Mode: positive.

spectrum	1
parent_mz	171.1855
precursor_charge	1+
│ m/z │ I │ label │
│ 81.070 │ 7 │ C6H9+ (loss of C4H14N2) │
│ 88.953 │ 4 │  │
│ 95.086 │ 6 │  │
│ 137.133 │ 21 │  │
│ 154.159 │ 100 │ C10H20N+ (loss of NH3) │
│ 171.186 │ 48 │ C10H23N2+ precursor │
Call: Likely formula C10H22N2 ([M+H]+, ion C10H23N2+). Class: Organonitrogen compounds. RT = 0.7 min.
Structure candidates for C10H22N2 [M+H]+, most likely first: Isophorondiamine, CC1(C)CC(N)CC(C)(CN)C1, p=0.41; none of these, p=0.59

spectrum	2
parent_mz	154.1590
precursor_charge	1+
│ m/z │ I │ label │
│ 81.070 │ 16 │ C6H9+ (loss of C4H11N) │
│ 84.960 │ 2 │  │
│ 94.065 │ 1 │  │
│ 95.086 │ 12 │ C7H11+ (loss of C3H9N) │
│ 98.060 │ 1 │  │
│ 108.044 │ 1 │  │
│ 108.081 │ 1 │  │
│ 112.039 │ 1 │  │
│ 112.076 │ 3 │  │
│ 112.967 │ 1 │  │
│ 116.966 │ 4 │  │
│ 126.055 │ 2 │  │
│ 126.092 │ 2 │  │
│ 130.982 │ 14 │  │
│ 136.039 │ 1 │  │
│ 136.075 │ 1 │  │
│ 137.133 │ 23 │ C10H17+ (loss of NH3) │
│ 154.159 │ 100 │ C10H20N+ precursor │
Call: Ion formula C10H20N+; adduct and structure open. RT = 0.7 min

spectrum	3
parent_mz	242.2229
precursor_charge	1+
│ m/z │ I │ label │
│ 81.070 │ 4 │ C6H9+ │
│ 89.071 │ 6 │ C3H9N2O+ │
│ 95.086 │ 4 │ C7H11+ │
│ 137.133 │ 12 │ C10H17+ │
│ 154.159 │ 42 │ C10H20N+ (loss of C3H8N2O) │
│ 166.159 │ 48 │ C11H20N+ (loss of C2H8N2O) │
│ 183.186 │ 9 │ C11H23N2+ (loss of C2H5NO) │
│ 225.196 │ 26 │ C13H25N2O+ (loss of NH3) │
│ 242.223 │ 100 │ C13H28N3O+ precursor │
Call: Likely formula C13H27N3O ([M+H]+, ion C13H28N3O+). RT = 0.8 min

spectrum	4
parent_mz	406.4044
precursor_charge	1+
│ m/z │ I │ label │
│ 142.159 │ 100 │ C9H20N+ │
│ 360.324 │ 18 │  │
│ 406.405 │ 26 │ C27H52NO+ precursor │
Call: Ion formula C27H52NO+; adduct and structure open. RT = 11.5 min

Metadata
Source given for the study: environmental samples
Instrument: Q Exactive
Study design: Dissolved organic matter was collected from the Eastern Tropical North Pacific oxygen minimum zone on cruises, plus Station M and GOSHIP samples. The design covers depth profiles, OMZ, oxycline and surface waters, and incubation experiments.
Extract: solid phase extraction (PPL), methanol
Method: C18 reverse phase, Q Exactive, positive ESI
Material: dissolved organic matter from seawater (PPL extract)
Title: Lab ETNP 2017 and 2018
Tags: DOM, marine metabolomes
